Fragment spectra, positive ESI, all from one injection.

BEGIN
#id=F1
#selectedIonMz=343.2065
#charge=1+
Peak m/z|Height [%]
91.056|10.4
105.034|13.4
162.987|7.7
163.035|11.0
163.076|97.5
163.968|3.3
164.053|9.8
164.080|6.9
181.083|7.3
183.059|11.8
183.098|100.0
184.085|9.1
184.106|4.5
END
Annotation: Ion formula C16H32NaO6+; adduct and structure open. Estimated probability 0.97. Eluted at 87 s.
Assigned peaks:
  183.098 = C8H16NaO3+
  181.083 = C8H14NaO3+
  163.076 = C10H11O2+
  105.034 = C7H5O+
  91.056 = C7H7+

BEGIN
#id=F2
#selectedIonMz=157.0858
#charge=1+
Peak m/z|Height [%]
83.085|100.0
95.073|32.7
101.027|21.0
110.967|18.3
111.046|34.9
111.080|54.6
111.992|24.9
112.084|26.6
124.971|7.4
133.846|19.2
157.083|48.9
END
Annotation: Ion formula C8H13O3+; adduct and structure open. Estimated probability 0.91. Eluted at 159 s.
Ranked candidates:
  3,3-dimethyl-4-oxocyclopentane-1-carboxylic acid, CC1(C)CC(C(=O)O)CC1=O as [M+H]+, p=0.11
  3,4,5-trimethyl-2H-furan-3-carboxylic acid, CC1=C(C)C(C)(C(=O)O)CO1 as [M+H]+, p=0.05
  5,5-dimethyl-2-oxabicyclo[2.1.1]hexane-1-carboxylic acid, CC1(C)C2COC1(C(=O)O)C2 as [M+H]+, p=0.04
  Suberic acid, O=C(O)CCCCCCC(=O)O as [M+H-H2O]+, p=0.03
  other, p=0.77
Assigned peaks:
  111.080 = C7H11O+ loss of CH2O2
  111.046 = C6H7O2+ loss of C2H6O
  83.085 = C6H11+ loss of C2H2O3

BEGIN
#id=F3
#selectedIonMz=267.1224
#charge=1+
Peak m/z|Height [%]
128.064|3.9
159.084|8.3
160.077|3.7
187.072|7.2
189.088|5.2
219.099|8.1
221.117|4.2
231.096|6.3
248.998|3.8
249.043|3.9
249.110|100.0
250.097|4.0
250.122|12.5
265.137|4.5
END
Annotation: Ion C14H19O5+, likely [M+H]+ of C14H18O5; structure open. Estimated probability 0.92. Eluted at 162 s.
Assigned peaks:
  249.110 = C14H17O4+ loss of H2O
  221.117 = C13H17O3+ loss of CH2O2
  219.099 = C13H15O3+ loss of CH4O2

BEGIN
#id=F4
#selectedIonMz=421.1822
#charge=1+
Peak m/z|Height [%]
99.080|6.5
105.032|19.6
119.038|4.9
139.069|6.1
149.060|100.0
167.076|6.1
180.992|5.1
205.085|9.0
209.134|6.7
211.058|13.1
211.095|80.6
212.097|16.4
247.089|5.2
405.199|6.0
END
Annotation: Ion formula C22H29O8+; adduct and structure open. Likely class: Benzene and substituted derivatives. Estimated probability 1.00. Eluted at 198 s.
Assigned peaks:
  211.095 = C11H15O4+
  211.058 = C10H11O5+
  209.134 = C16H17+
  205.085 = C12H13O3+
  149.060 = C9H9O2+
  105.032 = C7H5O+
  99.080 = C6H11O+

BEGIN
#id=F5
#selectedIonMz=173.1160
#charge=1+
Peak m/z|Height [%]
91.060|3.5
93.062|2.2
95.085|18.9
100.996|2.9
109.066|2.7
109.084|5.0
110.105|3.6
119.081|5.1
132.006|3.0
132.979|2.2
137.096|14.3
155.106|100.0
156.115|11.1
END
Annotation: Ion C9H17O3+, likely [M+H]+ of C9H16O3; structure open. Estimated probability 0.94. Eluted at 224 s.
Ranked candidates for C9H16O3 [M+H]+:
  4-oxononanoic acid, CCCCCC(=O)CCC(=O)O, p=0.20
  6-(2-hydroxybutyl)oxan-2-one, CCC(O)CC1CCCC(=O)O1, p=0.06
  other, p=0.74
Assigned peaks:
  155.106 = C9H15O2+ loss of H2O
  137.096 = C9H13O+ loss of 2 H2O
  95.085 = C7H11+ loss of C2H6O3

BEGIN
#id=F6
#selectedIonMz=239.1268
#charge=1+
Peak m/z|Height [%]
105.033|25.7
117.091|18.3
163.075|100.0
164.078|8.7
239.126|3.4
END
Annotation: Ion C13H19O4+, likely [M+H]+ of C13H18O4; structure open. Likely class: Benzene and substituted derivatives. Estimated probability 1.00. Eluted at 246 s.
Ranked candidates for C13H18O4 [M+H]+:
  1-(2-hydroxypropoxy)propan-2-yl benzoate, CC(O)COCC(C)OC(=O)c1ccccc1, p=0.30
  3-(3-hydroxypropoxy)propyl benzoate, O=C(OCCCOCCCO)c1ccccc1, p=0.12
  2-(2-hydroxypropoxy)propyl benzoate, CC(O)COC(C)COC(=O)c1ccccc1, p=0.06
  1-(1-hydroxypropan-2-yloxy)propan-2-yl benzoate, CC(CO)OCC(C)OC(=O)c1ccccc1, p=0.06
  2-(1-hydroxypropan-2-yloxy)propyl benzoate, CC(CO)OC(C)COC(=O)c1ccccc1, p=0.03
  other, p=0.43
Assigned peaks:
  239.126 = C13H19O4+ (precursor)
  163.075 = C10H11O2+ loss of C3H8O2
  117.091 = C6H13O2+
  105.033 = C7H5O+

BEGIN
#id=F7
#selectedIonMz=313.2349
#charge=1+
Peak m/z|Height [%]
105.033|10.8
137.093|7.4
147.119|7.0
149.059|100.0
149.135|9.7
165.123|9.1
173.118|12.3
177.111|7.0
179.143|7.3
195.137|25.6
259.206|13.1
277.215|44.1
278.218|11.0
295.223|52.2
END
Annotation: Ion formula C18H33O4+; adduct and structure open. Estimated probability 1.00. Eluted at 250 s.
Assigned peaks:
  277.215 = C18H29O2+ loss of 2 H2O
  259.206 = C18H27O+ loss of 3 H2O
  195.137 = C12H19O2+
  179.143 = C12H19O+
  173.118 = C9H17O3+
  149.059 = C9H9O2+
  105.033 = C7H5O+

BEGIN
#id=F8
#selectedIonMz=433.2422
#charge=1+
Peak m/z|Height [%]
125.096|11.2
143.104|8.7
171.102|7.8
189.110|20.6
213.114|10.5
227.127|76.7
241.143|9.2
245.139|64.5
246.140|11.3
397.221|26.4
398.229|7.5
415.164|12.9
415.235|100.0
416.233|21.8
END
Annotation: Tentative composition C21H37O9+. Eluted at 261 s.
Assigned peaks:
  415.235 = C21H35O8+ loss of H2O
  397.221 = C21H33O7+ loss of 2 H2O
  245.139 = C12H21O5+
  241.143 = C13H21O4+
  227.127 = C12H19O4+
  213.114 = C11H17O4+
  171.102 = C9H15O3+
  125.096 = C8H13O+

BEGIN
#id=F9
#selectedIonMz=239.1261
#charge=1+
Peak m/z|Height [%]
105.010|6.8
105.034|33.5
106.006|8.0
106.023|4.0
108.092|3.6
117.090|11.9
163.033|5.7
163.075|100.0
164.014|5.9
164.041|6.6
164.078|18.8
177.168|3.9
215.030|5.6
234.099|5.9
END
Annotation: Ion C13H19O4+, likely [M+H]+ of C13H18O4; structure open. Likely class: Benzene and substituted derivatives. Estimated probability 0.96. Eluted at 302 s.
Ranked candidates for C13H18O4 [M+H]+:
  1-(2-hydroxypropoxy)propan-2-yl benzoate, CC(O)COCC(C)OC(=O)c1ccccc1, p=0.30
  3-(3-hydroxypropoxy)propyl benzoate, O=C(OCCCOCCCO)c1ccccc1, p=0.12
  2-(2-hydroxypropoxy)propyl benzoate, CC(O)COC(C)COC(=O)c1ccccc1, p=0.06
  1-(1-hydroxypropan-2-yloxy)propan-2-yl benzoate, CC(CO)OCC(C)OC(=O)c1ccccc1, p=0.06
  2-(1-hydroxypropan-2-yloxy)propyl benzoate, CC(CO)OC(C)COC(=O)c1ccccc1, p=0.03
  other, p=0.43
Assigned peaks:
  163.075 = C10H11O2+ loss of C3H8O2
  117.090 = C6H13O2+
  105.034 = C7H5O+

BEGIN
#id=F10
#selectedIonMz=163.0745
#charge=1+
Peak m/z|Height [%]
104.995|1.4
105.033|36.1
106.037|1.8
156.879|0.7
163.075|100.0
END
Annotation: Ion formula C10H11O2+; adduct and structure open. May be an in-source fragment. Estimated probability 0.95. Eluted at 359 s.
Assigned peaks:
  163.075 = C10H11O2+ (precursor)
  105.033 = C7H5O+ loss of C3H6O

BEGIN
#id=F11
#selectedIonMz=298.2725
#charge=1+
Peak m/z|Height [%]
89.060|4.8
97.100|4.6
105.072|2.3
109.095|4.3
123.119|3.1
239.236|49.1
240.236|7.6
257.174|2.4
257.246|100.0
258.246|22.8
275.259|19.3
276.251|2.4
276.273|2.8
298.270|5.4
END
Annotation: Ion formula C18H36NO2+; adduct and structure open. Estimated probability 0.95. Eluted at 457 s.
Assigned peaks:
  258.246 = C15H32NO2+ loss of C3H4
  257.246 = C16H33O2+ loss of C2H3N
  239.236 = C16H31O+ loss of C2H5NO
  97.100 = C7H13+

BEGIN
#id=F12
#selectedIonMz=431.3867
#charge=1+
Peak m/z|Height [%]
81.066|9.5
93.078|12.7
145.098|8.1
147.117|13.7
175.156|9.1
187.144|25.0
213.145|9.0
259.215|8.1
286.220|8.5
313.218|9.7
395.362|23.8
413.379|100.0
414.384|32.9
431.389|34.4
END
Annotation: Ion formula C29H51O2+; adduct and structure open. Estimated probability 0.91. Eluted at 474 s.
Assigned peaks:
  431.389 = C29H51O2+ (precursor)
  413.379 = C29H49O+ loss of H2O
  147.117 = C11H15+

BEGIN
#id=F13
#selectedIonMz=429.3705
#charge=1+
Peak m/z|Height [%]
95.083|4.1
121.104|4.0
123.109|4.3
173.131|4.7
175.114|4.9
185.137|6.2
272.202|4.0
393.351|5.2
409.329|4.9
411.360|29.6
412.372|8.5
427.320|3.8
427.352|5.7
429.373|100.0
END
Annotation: Ion formula C29H49O2+; adduct and structure open. Estimated probability 0.90. Eluted at 513 s.
Assigned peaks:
  429.373 = C29H49O2+ (precursor)
  411.360 = C29H47O+ loss of H2O
  393.351 = C29H45+ loss of 2 H2O
  173.131 = C13H17+

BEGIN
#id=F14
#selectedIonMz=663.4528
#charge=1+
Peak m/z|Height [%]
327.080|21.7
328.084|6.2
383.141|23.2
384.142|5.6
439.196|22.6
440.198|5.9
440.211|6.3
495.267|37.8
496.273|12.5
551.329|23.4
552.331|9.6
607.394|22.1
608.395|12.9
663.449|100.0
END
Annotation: Tentative: Tris(2,4-di-tert-butylphenyl)phosphate (C42H63O4P, [M+H]+), CC(C)(C)c1cc(C(C)(C)C)ccc1OP(=O)(Oc1ccc(C(C)(C)C)cc1C(C)(C)C)Oc1ccc(C(C)(C)C)cc1C(C)(C)C, or a close isomer. Belongs to Organic acids and derivatives > Organic phosphoric acids and derivatives. Eluted at 533 s.
Assigned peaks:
  663.449 = C42H64O4P+ (precursor)
  607.394 = C38H56O4P+ loss of C4H8
  551.329 = C34H48O4P+
  495.267 = C30H40O4P+
  383.141 = C22H24O4P+

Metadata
Species: Homo sapiens
Mass spectrometer: maXis
Study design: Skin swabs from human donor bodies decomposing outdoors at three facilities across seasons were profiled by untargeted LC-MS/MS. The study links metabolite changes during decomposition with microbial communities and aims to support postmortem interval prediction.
Run details: treatment: decomposition of donor body outdoors; extract: 80% methanol; material: skin swab; method: reverse phase C18, positive ESI, maXis II; clinical group: deceased
Data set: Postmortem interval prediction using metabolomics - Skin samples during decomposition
